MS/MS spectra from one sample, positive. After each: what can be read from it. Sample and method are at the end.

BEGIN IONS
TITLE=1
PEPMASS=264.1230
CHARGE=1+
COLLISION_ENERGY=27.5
85.0290 37 C4H5O2+ (C10H13NO2 lost)
91.0545 11 C7H7+ (C7H11NO4 lost)
93.0703 12 C7H9+ (C7H9NO4 lost)
103.0546 12 C8H7+ (C6H11NO4 lost)
105.0704 16 C8H9+ (C6H9NO4 lost)
119.0856 15 C9H11+ (C5H7NO4 lost)
120.0810 141 C8H10N+ (C6H8O4 lost)
122.0713 20
132.0807 23 C9H10N+ (C5H8O4 lost)
133.0887 28
134.0965 59 C9H12N+ (C5H6O4 lost)
135.0806 10 C9H11O+ (C5H7NO3 lost)
148.1121 184 C10H14N+ (C4H4O4 lost)
174.1278 136 C12H16N+ (C2H2O4 lost)
175.0753 13 C11H11O2+ (C3H7NO2 lost)
201.1277 10
204.1017 34 C12H14NO2+ (C2H4O2 lost)
205.1091 16
218.1176 130 C13H16NO2+ (CH2O2 lost)
220.1331 80 C13H18NO2+ (CO2 lost)
246.1125 31 C14H16NO3+ (H2O lost)
264.1230 999 C14H18NO4+ precursor
END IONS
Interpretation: Composition C14H18NO4+; not identified further.

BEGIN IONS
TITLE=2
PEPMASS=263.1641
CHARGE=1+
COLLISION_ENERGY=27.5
79.0549 165 C6H7+ (C10H16O3 lost)
83.0498 219 C5H7O+ (C11H16O2 lost)
91.0547 234 C7H7+ (C9H16O3 lost)
93.0704 659 C7H9+ (C9H14O3 lost)
97.0652 184 C6H9O+ (C10H14O2 lost)
105.0703 659 C8H9+ (C8H14O3 lost)
107.0859 292 C8H11+ (C8H12O3 lost)
119.0857 426 C9H11+ (C7H12O3 lost)
121.0650 140 C8H9O+ (C8H14O2 lost)
121.1014 227 C9H13+ (C7H10O3 lost)
125.0599 251 C7H9O2+ (C9H14O lost)
131.0856 169 C10H11+ (C6H12O3 lost)
133.1013 240 C10H13+ (C6H10O3 lost)
143.0856 144 C11H11+ (C5H12O3 lost)
145.1011 347 C11H13+ (C5H10O3 lost)
147.1168 912 C11H15+ (C5H8O3 lost)
149.0961 427 C10H13O+ (C6H10O2 lost)
157.1012 248 C12H13+ (C4H10O3 lost)
185.1326 263 C14H17+ (C2H6O3 lost)
217.1590 137 C15H21O+ (CH2O2 lost)
245.1535 307 C16H21O2+ (H2O lost)
263.1641 999 C16H23O3+ precursor
END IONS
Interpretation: Composition C16H23O3+; not identified further.

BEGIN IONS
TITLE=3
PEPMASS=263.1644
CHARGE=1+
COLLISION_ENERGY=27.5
55.0550 88 C4H7+
83.0498 91 C5H7O+ (C11H16O2 lost)
91.0548 199 C7H7+ (C9H16O3 lost)
93.0704 292 C7H9+ (C9H14O3 lost)
97.0654 76 C6H9O+ (C10H14O2 lost)
105.0703 710 C8H9+ (C8H14O3 lost)
107.0859 208 C8H11+ (C8H12O3 lost)
119.0858 492 C9H11+ (C7H12O3 lost)
121.1014 123 C9H13+ (C7H10O3 lost)
125.0598 93 C7H9O2+ (C9H14O lost)
131.0856 107 C10H11+ (C6H12O3 lost)
133.1013 201 C10H13+ (C6H10O3 lost)
143.0856 133 C11H11+ (C5H12O3 lost)
145.1013 248 C11H13+ (C5H10O3 lost)
147.1168 999 C11H15+ (C5H8O3 lost)
149.0961 155 C10H13O+ (C6H10O2 lost)
157.1013 219 C12H13+ (C4H10O3 lost)
185.1326 204 C14H17+ (C2H6O3 lost)
199.1481 94 C15H19+ (CH2O2 + H2O lost)
203.1429 80 C14H19O+ (C2H4O2 lost)
245.1537 271 C16H21O2+ (H2O lost)
263.1641 394 C16H23O3+ precursor
END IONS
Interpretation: Composition C16H23O3+; not identified further.

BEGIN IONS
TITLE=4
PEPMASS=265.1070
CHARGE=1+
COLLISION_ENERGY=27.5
91.0547 227 C7H7+ (C7H10O5 lost)
97.0289 474 C5H5O2+ (C9H12O3 lost)
105.0702 199 C8H9+ (C6H8O5 lost)
120.0812 194
121.0650 235 C8H9O+ (C6H8O4 lost)
122.0713 285
128.0621 276 C10H8+•
129.0699 257 C10H9+ (C4H8O5 lost)
131.0856 244 C10H11+ (C4H6O5 lost)
133.0648 318 C9H9O+ (C5H8O4 lost)
145.0648 241 C10H9O+ (C4H8O4 lost)
151.0753 999 C9H11O2+ (C5H6O3 lost)
157.0648 438 C11H9O+ (C3H8O4 lost)
159.0805 569 C11H11O+ (C3H6O4 lost)
171.0804 392 C12H11O+ (C2H6O4 lost)
175.0754 745 C11H11O2+ (C3H6O3 lost)
187.0753 457 C12H11O2+ (C2H6O3 lost)
199.0752 356 C13H11O2+ (CH6O3 lost)
217.0859 960 C13H13O3+ (CH4O2 lost)
229.0859 535 C14H13O3+ (2 H2O lost)
235.0962 787 C13H15O4+ (CH2O lost)
247.0962 549 C14H15O4+ (H2O lost)
END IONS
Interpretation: Precursor ion composition C14H17O5+; no structure assigned.

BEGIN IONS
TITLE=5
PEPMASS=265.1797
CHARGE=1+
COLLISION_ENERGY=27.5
57.0344 304 C3H5O+
67.0551 431 C5H7+ (C11H18O3 lost)
79.0549 404 C6H7+ (C10H18O3 lost)
81.0705 998 C6H9+ (C10H16O3 lost)
91.0548 313 C7H7+ (C9H18O3 lost)
93.0704 898 C7H9+ (C9H16O3 lost)
95.0860 999 C7H11+ (C9H14O3 lost)
105.0702 582 C8H9+ (C8H16O3 lost)
107.0859 619 C8H11+ (C8H14O3 lost)
109.0652 316 C7H9O+ (C9H16O2 lost)
109.1015 551 C8H13+ (C8H12O3 lost)
119.0857 338 C9H11+ (C7H14O3 lost)
121.1014 528 C9H13+ (C7H12O3 lost)
133.1012 323 C10H13+ (C6H12O3 lost)
145.1013 278 C11H13+ (C5H12O3 lost)
147.1168 390 C11H15+ (C5H10O3 lost)
149.1325 433 C11H17+ (C5H8O3 lost)
176.0705 353
206.0812 361
247.1696 324 C16H23O2+ (H2O lost)
248.0917 730
265.1795 557 C16H25O3+ precursor
END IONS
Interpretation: Composition C16H25O3+; not identified further.

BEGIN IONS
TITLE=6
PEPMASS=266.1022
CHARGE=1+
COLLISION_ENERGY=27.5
91.0548 61 C7H7+ (C6H9NO5 lost)
93.0704 108 C7H9+ (C6H7NO5 lost)
103.0547 66 C8H7+ (C5H9NO5 lost)
121.0650 999 C8H9O+ (C5H7NO4 lost)
122.0681 20
202.0861 213 C12H12NO2+ (CH2O2 + H2O lost)
248.0918 76 C13H14NO4+ (H2O lost)
END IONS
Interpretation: C13H16NO5+; most likely C13H15NO5 as [M+H]+. No structure assigned.
Chance of each structure for C13H15NO5 [M+H]+: O=C(O)CCC(=O)C(=O)NCCc1ccc(O)cc1 (in silico) 0.07 | O=C(CCC(=O)C(=O)O)NCCc1ccc(O)cc1 (in silico) 0.03 | other 0.90

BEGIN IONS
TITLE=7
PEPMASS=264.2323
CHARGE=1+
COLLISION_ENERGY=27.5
55.0551 41 C4H7+
60.0452 999 C2H6NO+
67.0550 49 C5H7+ (C12H23NO lost)
69.0707 59 C5H9+ (C12H21NO lost)
69.9120 50
79.0551 51 C6H7+ (C11H23NO lost)
81.0706 358 C6H9+ (C11H21NO lost)
91.0549 23
93.0704 222 C7H9+ (C10H21NO lost)
95.0861 146 C7H11+ (C10H19NO lost)
104.9931 25
105.0709 24
107.0859 124 C8H11+ (C9H19NO lost)
109.1012 132 C8H13+ (C9H17NO lost)
121.1014 923 C9H13+ (C8H17NO lost)
122.0716 48
123.1170 56 C9H15+ (C8H15NO lost)
135.1170 107 C10H15+ (C7H15NO lost)
149.1324 260 C11H17+ (C6H13NO lost)
205.1951 359 C15H25+ (C2H5NO lost)
264.2326 35 C17H30NO+ precursor
END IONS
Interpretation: Composition C17H30NO+; not identified further.
Chance of each structure for C17H29NO [M+H]+: CC(=O)NC1(C)CCC(C(C)=CC=CC(C)C)CC1 0.16 | CC(=O)NC(C)(CCC=C(C)C)C1CC=C(C)CC1 (in silico) 0.06 | CC(=O)NC12CCCC(C)(CCC3C1CC3(C)C)C2 0.04 | other 0.74

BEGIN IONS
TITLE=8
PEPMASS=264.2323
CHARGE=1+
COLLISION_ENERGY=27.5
55.0551 41 C4H7+
60.0452 879 C2H6NO+
67.0550 62 C5H7+ (C12H23NO lost)
69.0706 87 C5H9+ (C12H21NO lost)
79.0549 52 C6H7+ (C11H23NO lost)
81.0705 393 C6H9+ (C11H21NO lost)
91.0546 25
93.0704 302 C7H9+ (C10H21NO lost)
95.0861 162 C7H11+ (C10H19NO lost)
97.1021 33
104.9928 27
107.0859 164 C8H11+ (C9H19NO lost)
109.1015 144 C8H13+ (C9H17NO lost)
121.1014 999 C9H13+ (C8H17NO lost)
122.0713 36
123.1171 69 C9H15+ (C8H15NO lost)
135.1172 73 C10H15+ (C7H15NO lost)
149.1326 295 C11H17+ (C6H13NO lost)
163.1477 28
205.1950 380 C15H25+ (C2H5NO lost)
264.2323 100 C17H30NO+ precursor
END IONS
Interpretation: Composition C17H30NO+; not identified further.
Chance of each structure for C17H29NO [M+H]+: CC(=O)NC1(C)CCC(C(C)=CC=CC(C)C)CC1 0.16 | CC(=O)NC(C)(CCC=C(C)C)C1CC=C(C)CC1 (in silico) 0.06 | CC(=O)NC12CCCC(C)(CCC3C1CC3(C)C)C2 0.04 | other 0.74

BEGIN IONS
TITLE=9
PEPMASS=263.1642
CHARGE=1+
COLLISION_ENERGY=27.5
79.0549 67 C6H7+ (C10H16O3 lost)
81.0706 77 C6H9+ (C10H14O3 lost)
91.0548 103 C7H7+ (C9H16O3 lost)
93.0705 74 C7H9+ (C9H14O3 lost)
95.0862 53 C7H11+ (C9H12O3 lost)
104.9929 51
105.0703 149 C8H9+ (C8H14O3 lost)
107.0859 138 C8H11+ (C8H12O3 lost)
119.0857 169 C9H11+ (C7H12O3 lost)
123.0807 83 C8H11O+ (C8H12O2 lost)
133.1013 195 C10H13+ (C6H10O3 lost)
135.0805 554 C9H11O+ (C7H12O2 lost)
135.1168 119 C10H15+ (C6H8O3 lost)
143.0858 55 C11H11+ (C5H12O3 lost)
145.1011 68 C11H13+ (C5H10O3 lost)
147.0803 122 C10H11O+ (C6H12O2 lost)
147.1169 69 C11H15+ (C5H8O3 lost)
161.0961 230 C11H13O+ (C5H10O2 lost)
175.1482 285 C13H19+ (C3H4O3 lost)
185.1325 128 C14H17+ (C2H6O3 lost)
203.1431 999 C14H19O+ (C2H4O2 lost)
263.1643 297 C16H23O3+ precursor
END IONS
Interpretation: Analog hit: a known compound | CCC=CC=CC1(C)OC(CC(CO)OC)=CC1=O | [M+H-H2O]+ | delta +14.0157 | +CH2. (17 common, 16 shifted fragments) Ion formula C16H23O3+. The link is tentative.

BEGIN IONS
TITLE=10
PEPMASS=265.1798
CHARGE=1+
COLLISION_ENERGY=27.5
57.0344 261 C3H5O+
67.0550 451 C5H7+ (C11H18O3 lost)
69.0706 298 C5H9+ (C11H16O3 lost)
79.0549 354 C6H7+ (C10H18O3 lost)
81.0706 999 C6H9+ (C10H16O3 lost)
91.0548 320 C7H7+ (C9H18O3 lost)
93.0704 803 C7H9+ (C9H16O3 lost)
95.0860 968 C7H11+ (C9H14O3 lost)
105.0703 588 C8H9+ (C8H16O3 lost)
107.0859 611 C8H11+ (C8H14O3 lost)
109.0652 347 C7H9O+ (C9H16O2 lost)
109.1015 554 C8H13+ (C8H12O3 lost)
119.0858 387 C9H11+ (C7H14O3 lost)
121.1013 446 C9H13+ (C7H12O3 lost)
133.1013 345 C10H13+ (C6H12O3 lost)
147.1167 341 C11H15+ (C5H10O3 lost)
149.1326 464 C11H17+ (C5H8O3 lost)
176.0705 344
206.0814 353
247.1691 358 C16H23O2+ (H2O lost)
248.0917 659
265.1800 562 C16H25O3+ precursor
END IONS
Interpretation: Composition C16H25O3+; not identified further.

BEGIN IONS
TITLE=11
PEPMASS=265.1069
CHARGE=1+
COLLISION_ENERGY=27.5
69.0343 577 C4H5O+ (C10H12O4 lost)
79.0549 376 C6H7+ (C8H10O5 lost)
81.0706 356 C6H9+ (C8H8O5 lost)
85.0288 325 C4H5O2+ (C10H12O3 lost)
91.0547 867 C7H7+ (C7H10O5 lost)
93.0704 500 C7H9+ (C7H8O5 lost)
95.0860 299 C7H11+ (C7H6O5 lost)
97.0289 422 C5H5O2+ (C9H12O3 lost)
105.0702 999 C8H9+ (C6H8O5 lost)
117.0701 444 C9H9+ (C5H8O5 lost)
119.0858 478 C9H11+ (C5H6O5 lost)
128.0620 274 C10H8+•
129.0701 410 C10H9+ (C4H8O5 lost)
131.0856 539 C10H11+ (C4H6O5 lost)
133.0648 744 C9H9O+ (C5H8O4 lost)
147.0804 555 C10H11O+ (C4H6O4 lost)
159.0804 335 C11H11O+ (C3H6O4 lost)
173.0961 327 C12H13O+ (C2H4O4 lost)
175.0750 284 C11H11O2+ (C3H6O3 lost)
201.0910 382 C13H13O2+ (CH2O2 + H2O lost)
247.0964 645 C14H15O4+ (H2O lost)
265.1067 808 C14H17O5+ precursor
END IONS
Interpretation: Composition C14H17O5+; not identified further.

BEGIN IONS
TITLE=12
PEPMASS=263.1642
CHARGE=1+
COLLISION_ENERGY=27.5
79.0549 66 C6H7+ (C10H16O3 lost)
81.0705 78 C6H9+ (C10H14O3 lost)
91.0547 103 C7H7+ (C9H16O3 lost)
93.0703 73 C7H9+ (C9H14O3 lost)
95.0860 58 C7H11+ (C9H12O3 lost)
105.0702 129 C8H9+ (C8H14O3 lost)
107.0859 150 C8H11+ (C8H12O3 lost)
119.0857 174 C9H11+ (C7H12O3 lost)
123.0806 84 C8H11O+ (C8H12O2 lost)
133.1012 209 C10H13+ (C6H10O3 lost)
135.0805 569 C9H11O+ (C7H12O2 lost)
135.1166 111 C10H15+ (C6H8O3 lost)
145.1012 71 C11H13+ (C5H10O3 lost)
147.0805 120 C10H11O+ (C6H12O2 lost)
147.1168 77 C11H15+ (C5H8O3 lost)
161.0961 248 C11H13O+ (C5H10O2 lost)
173.0958 62
175.1481 308 C13H19+ (C3H4O3 lost)
185.1323 117 C14H17+ (C2H6O3 lost)
188.1195 63
203.1430 999 C14H19O+ (C2H4O2 lost)
263.1641 322 C16H23O3+ precursor
END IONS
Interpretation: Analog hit: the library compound | CCC=CC=CC1(C)OC(CC(CO)OC)=CC1=O | [M+H-H2O]+ | delta +14.0157 | +CH2. (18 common, 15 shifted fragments) Ion formula C16H23O3+. The scaffold is a hypothesis.

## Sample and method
Source given for the study: Leonurus japonicus
Instrument: Q Exactive
Project: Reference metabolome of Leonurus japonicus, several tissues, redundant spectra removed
